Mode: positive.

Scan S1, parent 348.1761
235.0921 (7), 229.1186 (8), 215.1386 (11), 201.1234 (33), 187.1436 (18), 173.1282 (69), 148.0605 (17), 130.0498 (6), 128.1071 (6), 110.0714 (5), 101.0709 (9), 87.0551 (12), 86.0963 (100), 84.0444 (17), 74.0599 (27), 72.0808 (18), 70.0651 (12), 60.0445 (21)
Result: Peaks explained: 201.1234 C9H17N2O3+, 187.1436 C9H19N2O2+, 173.1282 C8H17N2O2+, 86.0963 C5H12N+, 74.0599 C3H8NO+, 60.0445 C2H6NO+. Ion C14H26N3O7+, likely [M+H]+ of C14H25N3O7; structure open. Likely class: Polypeptides. (p = 0.99). RT = 113 s

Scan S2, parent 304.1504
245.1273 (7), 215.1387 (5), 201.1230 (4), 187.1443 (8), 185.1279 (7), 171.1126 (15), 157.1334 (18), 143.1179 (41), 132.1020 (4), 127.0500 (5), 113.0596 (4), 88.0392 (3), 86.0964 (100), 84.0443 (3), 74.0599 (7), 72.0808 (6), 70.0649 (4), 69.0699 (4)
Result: Fragment formulas: 157.1334 C8H17N2O+, 143.1179 C7H15N2O+, 86.0964 C5H12N+. Ion C12H22N3O6+, likely [M+H]+ of C12H21N3O6; structure open. (p = 0.96). RT = 113 s.
Possible structures for C12H21N3O6 [M+H]+ (probability): Gly-Ile-Asp, CCC(C)C(NC(=O)CN)C(=O)NC(CC(=O)O)C(=O)O: 0.10; Gly-Leu-Asp, CC(C)CC(NC(=O)CN)C(=O)NC(CC(=O)O)C(=O)O: 0.06; none of these: 0.84

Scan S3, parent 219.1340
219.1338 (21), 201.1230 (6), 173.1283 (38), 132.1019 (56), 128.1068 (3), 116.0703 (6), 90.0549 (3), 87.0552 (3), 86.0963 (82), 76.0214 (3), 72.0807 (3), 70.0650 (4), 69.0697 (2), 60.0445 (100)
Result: Assigned ions: 132.1019 C6H14NO2+, 86.0963 C5H12N+, 60.0445 C2H6NO+. C9H18N2O4, seen as [M+H]+. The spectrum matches Serylleucine, C(=O)(O)C(CC(C)C)NC(=O)C(N)CO (MSI level 2). Regioisomers cannot be ruled out by MS2. Class: Organic acids and derivatives / Carboxylic acids and derivatives. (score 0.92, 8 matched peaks). RT = 113 s

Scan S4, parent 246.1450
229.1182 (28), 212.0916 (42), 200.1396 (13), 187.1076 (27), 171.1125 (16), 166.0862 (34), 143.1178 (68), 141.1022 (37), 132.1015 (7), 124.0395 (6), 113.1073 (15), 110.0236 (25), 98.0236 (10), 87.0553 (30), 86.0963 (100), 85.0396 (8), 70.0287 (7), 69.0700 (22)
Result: Peaks explained: 143.1178 C7H15N2O+, 141.1022 C7H13N2O+, 86.0963 C5H12N+. Ion C10H20N3O4+, likely [M+H]+ of C10H19N3O4; structure open. Likely class: Carboxylic acids and derivatives. (p = 0.99). RT = 113 s

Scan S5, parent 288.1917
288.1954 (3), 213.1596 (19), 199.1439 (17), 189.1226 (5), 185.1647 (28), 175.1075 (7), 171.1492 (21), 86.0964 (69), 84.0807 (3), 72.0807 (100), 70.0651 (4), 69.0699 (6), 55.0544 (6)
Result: Assigned ions: 86.0964 C5H12N+, 72.0807 C4H10N+. Ion C13H26N3O4+, likely [M+H]+ of C13H25N3O4; structure open. Likely class: Polypeptides. (p = 0.98). RT = 114 s.
Possible structures for C13H25N3O4 [M+H]+ (probability): Val-Val-Ala, CC(NC(=O)C(NC(=O)C(N)C(C)C)C(C)C)C(=O)O: 0.27; Val-Ala-Val, CC(NC(=O)C(N)C(C)C)C(=O)NC(C(=O)O)C(C)C: 0.07; none of these: 0.66

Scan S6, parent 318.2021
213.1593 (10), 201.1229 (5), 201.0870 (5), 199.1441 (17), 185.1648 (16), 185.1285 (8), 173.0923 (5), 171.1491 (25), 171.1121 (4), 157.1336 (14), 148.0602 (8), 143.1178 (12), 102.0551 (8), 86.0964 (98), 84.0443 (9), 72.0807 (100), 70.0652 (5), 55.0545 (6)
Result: Main product ions: 171.1491 C9H19N2O+, 86.0964 C5H12N+, 72.0807 C4H10N+. Ion C14H28N3O5+, likely [M+H]+ of C14H27N3O5; structure open. (p = 0.97). RT = 114 s

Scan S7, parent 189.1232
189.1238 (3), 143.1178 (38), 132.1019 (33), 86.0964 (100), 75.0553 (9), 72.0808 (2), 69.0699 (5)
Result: Peaks explained: 143.1178 C7H15N2O+, 132.1019 C6H14NO2+, 86.0964 C5H12N+, 75.0553 C2H7N2O+, 69.0699 C5H9+. Ion C8H17N2O3+, likely [M+H]+ of C8H16N2O3; structure open. Likely class: Carboxylic acids and derivatives. (p = 0.98). RT = 114 s.
Possible structures for C8H16N2O3 [M+H]+ (probability): Gly-Ile, CCC(C)C(NC(=O)CN)C(=O)O: 0.08; Gly-Leu, CC(C)CC(NC(=O)CN)C(=O)O: 0.08; none of these: 0.84

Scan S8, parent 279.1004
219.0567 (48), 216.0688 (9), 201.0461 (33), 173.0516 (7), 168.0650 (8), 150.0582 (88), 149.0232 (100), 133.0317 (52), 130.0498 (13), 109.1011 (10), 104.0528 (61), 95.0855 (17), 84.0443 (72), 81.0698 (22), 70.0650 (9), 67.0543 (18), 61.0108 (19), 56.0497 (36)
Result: Main product ions: 150.0582 C5H12NO2S+, 149.0232 C8H5O3+, 104.0528 C4H10NS+, 84.0443 C4H6NO+. Tentative: gamma-Glutamylmethionine (C10H18N2O5S, [M+H]+), OC(=O)C(N)CCC(O)=NC(CCSC)C(=O)O, or a close isomer. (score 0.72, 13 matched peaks). RT = 115 s

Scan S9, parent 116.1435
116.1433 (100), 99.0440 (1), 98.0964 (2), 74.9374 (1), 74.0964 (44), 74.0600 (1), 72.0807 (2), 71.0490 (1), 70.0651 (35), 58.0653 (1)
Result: Fragments: 74.0964 C4H12N+, 72.0807 C4H10N+. Ion C7H18N+, likely [M+H]+ of C7H17N; structure open. Likely class: Organonitrogen compounds. (p = 0.95). RT = 115 s.
Possible structures for C7H17N [M+H]+ (probability): N,N-diethylpropan-2-amine, CCN(CC)C(C)C: 0.09; N-methyl-N-propan-2-ylpropan-2-amine, CC(C)N(C)C(C)C: 0.08; CCCN(CC)CC: 0.06; methanidyl(dipropyl)azanium, [CH2-][NH+](CCC)CCC: 0.04; none of these: 0.73

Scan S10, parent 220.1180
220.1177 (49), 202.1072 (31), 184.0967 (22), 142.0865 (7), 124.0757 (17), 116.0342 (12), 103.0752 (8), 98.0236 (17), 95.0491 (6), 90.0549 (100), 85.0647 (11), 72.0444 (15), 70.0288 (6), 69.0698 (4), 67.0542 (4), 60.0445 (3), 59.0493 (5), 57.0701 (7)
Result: Neutral losses: H2O (water) to 202.1072, H4O2 (two waters) to 184.0967. pantothenic acid, C9H17NO5, [M+H]+, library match (level 2). SMILES CC(C)(CO)C(O)C(=O)NCCC(=O)O. Belongs to Organic oxygen compounds / Organooxygen compounds. RT = 115 s

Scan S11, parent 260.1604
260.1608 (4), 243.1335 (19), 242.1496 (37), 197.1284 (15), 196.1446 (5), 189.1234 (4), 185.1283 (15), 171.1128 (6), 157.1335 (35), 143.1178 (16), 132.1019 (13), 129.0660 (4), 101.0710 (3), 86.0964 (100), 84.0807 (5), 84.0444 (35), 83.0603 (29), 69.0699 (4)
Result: Fragment formulas: 243.1335 C11H19N2O4+, 242.1496 C11H20N3O3+, 157.1335 C8H17N2O+, 86.0964 C5H12N+, 84.0444 C4H6NO+, 83.0603 C4H7N2+. Ion C11H22N3O4+, likely [M+H]+ of C11H21N3O4; structure open. (p = 0.99). RT = 115 s

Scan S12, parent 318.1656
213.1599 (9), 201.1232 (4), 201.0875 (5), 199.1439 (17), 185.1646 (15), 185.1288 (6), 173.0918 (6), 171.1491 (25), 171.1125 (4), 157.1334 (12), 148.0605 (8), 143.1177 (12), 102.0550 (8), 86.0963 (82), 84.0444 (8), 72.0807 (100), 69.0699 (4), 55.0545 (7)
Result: Ion C13H24N3O6+, likely [M+H]+ of C13H23N3O6; structure open. (p = 0.99). RT = 115 s.
Possible structures for C13H23N3O6 [M+H]+ (probability): Ala-Val-Glu, CC(N)C(=O)NC(C(=O)NC(CCC(=O)O)C(=O)O)C(C)C: 0.09; Val-Ala-Glu, CC(NC(=O)C(N)C(C)C)C(=O)NC(CCC(=O)O)C(=O)O: 0.07; Gly-Ile-Glu, CCC(C)C(NC(=O)CN)C(=O)NC(CCC(=O)O)C(=O)O: 0.03; none of these: 0.81

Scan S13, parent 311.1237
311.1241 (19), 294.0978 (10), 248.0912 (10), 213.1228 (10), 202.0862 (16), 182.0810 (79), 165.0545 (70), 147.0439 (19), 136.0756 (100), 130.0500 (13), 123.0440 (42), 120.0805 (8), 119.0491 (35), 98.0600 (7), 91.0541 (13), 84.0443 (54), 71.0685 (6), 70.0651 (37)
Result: Assigned ions: 182.0810 C9H12NO3+, 165.0545 C9H9O3+, 136.0756 C8H10NO+, 84.0443 C4H6NO+. Putatively Glutamyltyrosine (C14H18N2O6, [M+H]+): NC(CCC(=O)NC(Cc1ccc(O)cc1)C(=O)O)C(=O)O. Belongs to Carboxylic acids and derivatives. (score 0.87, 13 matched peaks). RT = 116 s

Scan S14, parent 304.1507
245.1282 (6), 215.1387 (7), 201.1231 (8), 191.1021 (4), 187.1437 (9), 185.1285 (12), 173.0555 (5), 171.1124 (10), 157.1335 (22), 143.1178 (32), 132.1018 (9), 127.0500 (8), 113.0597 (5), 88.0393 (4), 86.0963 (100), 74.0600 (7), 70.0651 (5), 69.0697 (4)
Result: Main product ions: 185.1285 C9H17N2O2+, 157.1335 C8H17N2O+, 143.1178 C7H15N2O+, 86.0963 C5H12N+. Ion C12H22N3O6+, likely [M+H]+ of C12H21N3O6; structure open. (p = 0.95). RT = 116 s

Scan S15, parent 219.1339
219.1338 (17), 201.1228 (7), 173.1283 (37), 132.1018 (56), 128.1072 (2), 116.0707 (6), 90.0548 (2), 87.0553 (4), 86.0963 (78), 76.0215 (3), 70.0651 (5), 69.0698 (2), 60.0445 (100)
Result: Fragments: 201.1228 C9H17N2O3+, 173.1283 C8H17N2O2+, 132.1018 C6H14NO2+, 86.0963 C5H12N+, 70.0651 C4H8N+, 60.0445 C2H6NO+. Serylleucine, C9H18N2O4, [M+H]+, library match (level 2). SMILES CC(C)CC(NC(=O)C(N)CO)C(=O)O A positional isomer or stereoisomer could give the same spectrum. Class: Carboxylic acids and derivatives. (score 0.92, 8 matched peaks). RT = 117 s

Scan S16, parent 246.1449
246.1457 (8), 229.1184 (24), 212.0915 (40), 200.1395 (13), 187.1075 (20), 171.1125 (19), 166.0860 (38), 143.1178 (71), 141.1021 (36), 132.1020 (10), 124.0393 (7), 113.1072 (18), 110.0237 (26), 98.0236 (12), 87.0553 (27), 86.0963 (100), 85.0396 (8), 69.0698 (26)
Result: Assigned ions: 166.0860 C9H12NO2+, 143.1178 C7H15N2O+, 86.0963 C5H12N+. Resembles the [M+H]+ spectrum of aspartylleucine (CC(C)CC(NC(=O)C(N)CC(=O)O)C(=O)O, m/z 247.1288); the precursor differs by +HN -O. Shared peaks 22, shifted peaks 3. Formula C10H19N3O4, [M+H]+. The scaffold is a hypothesis. RT = 117 s

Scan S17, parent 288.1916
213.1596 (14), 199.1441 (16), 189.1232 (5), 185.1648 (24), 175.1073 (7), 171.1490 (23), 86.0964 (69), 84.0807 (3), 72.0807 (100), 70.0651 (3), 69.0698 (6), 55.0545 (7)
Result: Assigned ions: 185.1648 C10H21N2O+, 171.1490 C9H19N2O+, 86.0964 C5H12N+, 72.0807 C4H10N+. Ion C13H26N3O4+, likely [M+H]+ of C13H25N3O4; structure open. Likely class: Polypeptides. (p = 0.99). RT = 117 s.
Possible structures for C13H25N3O4 [M+H]+ (probability): Val-Val-Ala, CC(NC(=O)C(NC(=O)C(N)C(C)C)C(C)C)C(=O)O: 0.27; Val-Ala-Val, CC(NC(=O)C(N)C(C)C)C(=O)NC(C(=O)O)C(C)C: 0.07; none of these: 0.66

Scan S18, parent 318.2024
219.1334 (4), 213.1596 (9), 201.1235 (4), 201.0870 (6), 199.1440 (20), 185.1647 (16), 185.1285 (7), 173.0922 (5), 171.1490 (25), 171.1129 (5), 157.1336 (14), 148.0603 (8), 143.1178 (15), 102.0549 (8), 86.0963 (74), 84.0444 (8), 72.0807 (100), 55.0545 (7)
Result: Fragments: 171.1490 C9H19N2O+, 86.0963 C5H12N+, 72.0807 C4H10N+. Ion C14H28N3O5+, likely [M+H]+ of C14H27N3O5; structure open. Likely class: Polypeptides. (p = 0.97). RT = 117 s

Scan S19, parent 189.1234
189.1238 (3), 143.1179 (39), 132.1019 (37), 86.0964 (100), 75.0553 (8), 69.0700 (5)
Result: Fragments: 143.1179 C7H15N2O+, 132.1019 C6H14NO2+, 86.0964 C5H12N+, 75.0553 C2H7N2O+. Ion C8H17N2O3+, likely [M+H]+ of C8H16N2O3; structure open. Likely class: Carboxylic acids and derivatives. (p = 0.98). RT = 118 s.
Possible structures for C8H16N2O3 [M+H]+ (probability): Gly-Ile, CCC(C)C(NC(=O)CN)C(=O)O: 0.08; Gly-Leu, CC(C)CC(NC(=O)CN)C(=O)O: 0.08; none of these: 0.84

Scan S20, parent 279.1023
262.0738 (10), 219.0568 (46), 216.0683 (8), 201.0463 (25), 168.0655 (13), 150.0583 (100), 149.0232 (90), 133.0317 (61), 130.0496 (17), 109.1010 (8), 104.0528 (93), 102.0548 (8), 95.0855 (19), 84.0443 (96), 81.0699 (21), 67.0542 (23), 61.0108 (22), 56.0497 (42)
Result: Formula C10H18N2O5S, ion [M+H]+. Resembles gamma-Glutamylmethionine (C(O)(CCC(N)C(=O)O)=NC(CCSC)C(=O)O) but not peak for peak; possibly an isomer. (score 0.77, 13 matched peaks). RT = 118 s

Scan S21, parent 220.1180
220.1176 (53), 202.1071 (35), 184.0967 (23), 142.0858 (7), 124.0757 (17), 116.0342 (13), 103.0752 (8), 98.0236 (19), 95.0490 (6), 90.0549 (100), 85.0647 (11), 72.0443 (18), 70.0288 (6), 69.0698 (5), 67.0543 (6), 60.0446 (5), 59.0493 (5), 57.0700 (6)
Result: Fragment formulas: 202.1071 C9H16NO4+, 184.0967 C9H14NO3+, 98.0236 C4H4NO2+, 90.0549 C3H8NO2+. Putatively pantothenic acid (C9H17NO5, [M+H]+): C(O)C(C)(C)C(O)C(=O)NCCC(=O)O. RT = 119 s

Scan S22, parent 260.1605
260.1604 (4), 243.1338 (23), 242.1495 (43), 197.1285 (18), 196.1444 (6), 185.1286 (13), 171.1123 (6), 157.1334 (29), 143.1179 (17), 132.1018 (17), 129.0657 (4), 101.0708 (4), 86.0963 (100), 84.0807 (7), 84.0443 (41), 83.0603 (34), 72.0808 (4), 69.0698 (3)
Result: Ion C11H22N3O4+, likely [M+H]+ of C11H21N3O4; structure open. (p = 0.98). RT = 119 s.
Possible structures for C11H21N3O4 [M+H]+ (probability): Gln-Ile, CCC(C)C(NC(=O)C(N)CCC(N)=O)C(=O)O: 0.13; Gln-Leu, CC(C)CC(NC(=O)C(N)CCC(N)=O)C(=O)O: 0.04; none of these: 0.83

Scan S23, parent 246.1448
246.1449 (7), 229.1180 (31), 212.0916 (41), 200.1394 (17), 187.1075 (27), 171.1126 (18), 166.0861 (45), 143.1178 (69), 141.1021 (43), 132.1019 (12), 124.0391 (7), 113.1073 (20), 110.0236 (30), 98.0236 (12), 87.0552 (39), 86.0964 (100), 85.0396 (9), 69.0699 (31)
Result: Fragment formulas: 166.0861 C9H12NO2+, 143.1178 C7H15N2O+, 141.1021 C7H13N2O+, 87.0552 C3H7N2O+, 86.0964 C5H12N+, 69.0699 C5H9+. Ion C10H20N3O4+, likely [M+H]+ of C10H19N3O4; structure open. (p = 0.99). RT = 121 s

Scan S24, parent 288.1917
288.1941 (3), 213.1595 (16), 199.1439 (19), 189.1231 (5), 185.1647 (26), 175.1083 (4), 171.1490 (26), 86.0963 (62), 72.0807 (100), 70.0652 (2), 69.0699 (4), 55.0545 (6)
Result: Fragment formulas: 213.1595 C11H21N2O2+, 199.1439 C10H19N2O2+, 185.1647 C10H21N2O+, 171.1490 C9H19N2O+, 86.0963 C5H12N+, 72.0807 C4H10N+. Ion C13H26N3O4+, likely [M+H]+ of C13H25N3O4; structure open. Likely class: Polypeptides. (p = 0.99). RT = 121 s.
Possible structures for C13H25N3O4 [M+H]+ (probability): Val-Val-Ala, CC(NC(=O)C(NC(=O)C(N)C(C)C)C(C)C)C(=O)O: 0.27; Val-Ala-Val, CC(NC(=O)C(N)C(C)C)C(=O)NC(C(=O)O)C(C)C: 0.07; none of these: 0.66

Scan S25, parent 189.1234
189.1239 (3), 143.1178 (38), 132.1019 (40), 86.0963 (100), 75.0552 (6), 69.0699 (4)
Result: Ion C8H17N2O3+, likely [M+H]+ of C8H16N2O3; structure open. Likely class: Carboxylic acids and derivatives. (p = 0.98). RT = 122 s.
Possible structures for C8H16N2O3 [M+H]+ (probability): Gly-Ile, CCC(C)C(NC(=O)CN)C(=O)O: 0.08; Gly-Leu, CC(C)CC(NC(=O)CN)C(=O)O: 0.08; none of these: 0.84

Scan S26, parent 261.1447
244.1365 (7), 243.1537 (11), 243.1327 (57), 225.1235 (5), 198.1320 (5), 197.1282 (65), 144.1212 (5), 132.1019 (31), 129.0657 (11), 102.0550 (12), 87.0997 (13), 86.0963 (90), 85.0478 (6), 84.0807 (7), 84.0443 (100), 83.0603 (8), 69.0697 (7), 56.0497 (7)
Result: Ion C11H21N2O5+, likely [M+H]+ of C11H20N2O5; structure open. Likely class: Carboxylic acids and derivatives. (p = 1.00). RT = 122 s.
Possible structures for C11H20N2O5 [M+H]+ (probability): glutamylisoleucine, CCC(C)C(NC(=O)C(N)CCC(=O)O)C(=O)O: 0.43; Glu-Leu, CC(C)CC(NC(=O)C(N)CCC(=O)O)C(=O)O: 0.03; gamma-Glu-Ile, CCC(C)C(NC(=O)CCC(N)C(=O)O)C(=O)O: 0.03; none of these: 0.51

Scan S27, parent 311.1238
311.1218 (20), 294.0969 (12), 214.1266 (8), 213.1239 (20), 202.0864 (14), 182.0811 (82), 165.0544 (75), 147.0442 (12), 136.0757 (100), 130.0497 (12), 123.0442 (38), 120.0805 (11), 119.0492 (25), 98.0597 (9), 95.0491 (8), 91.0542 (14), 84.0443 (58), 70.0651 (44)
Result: The precursor loses C5H7NO3 (pyroglutamic acid) to 182.0811. Marker ions: 136.0757 tyrosine immonium. Level 2: Glutamyltyrosine | C14H18N2O6 | [M+H]+ | NC(CCC(=O)NC(Cc1ccc(O)cc1)C(=O)O)C(=O)O. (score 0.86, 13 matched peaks). RT = 122 s

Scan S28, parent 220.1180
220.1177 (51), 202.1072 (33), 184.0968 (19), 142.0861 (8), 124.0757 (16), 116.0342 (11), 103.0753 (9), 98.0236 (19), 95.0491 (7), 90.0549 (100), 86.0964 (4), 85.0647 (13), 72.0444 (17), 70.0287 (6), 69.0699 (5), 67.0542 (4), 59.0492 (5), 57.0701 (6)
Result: pantothenic acid, C9H17NO5, [M+H]+, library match (level 2). SMILES OC(=O)CCNC(=O)C(O)C(C)(C)CO. RT = 123 s

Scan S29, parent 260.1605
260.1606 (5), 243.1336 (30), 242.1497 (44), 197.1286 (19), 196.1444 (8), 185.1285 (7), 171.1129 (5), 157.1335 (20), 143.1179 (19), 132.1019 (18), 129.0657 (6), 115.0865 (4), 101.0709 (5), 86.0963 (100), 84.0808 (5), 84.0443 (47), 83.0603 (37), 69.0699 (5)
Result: Assigned ions: 242.1497 C11H20N3O3+, 86.0963 C5H12N+, 84.0443 C4H6NO+. Ion C11H22N3O4+, likely [M+H]+ of C11H21N3O4; structure open. Likely class: Carboxylic acids and derivatives. (p = 0.98). RT = 123 s.
Possible structures for C11H21N3O4 [M+H]+ (probability): Gln-Ile, CCC(C)C(NC(=O)C(N)CCC(N)=O)C(=O)O: 0.13; Gln-Leu, CC(C)CC(NC(=O)C(N)CCC(N)=O)C(=O)O: 0.04; none of these: 0.83

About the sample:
Species: Mus musculus
MS platform: Q Exactive
Study: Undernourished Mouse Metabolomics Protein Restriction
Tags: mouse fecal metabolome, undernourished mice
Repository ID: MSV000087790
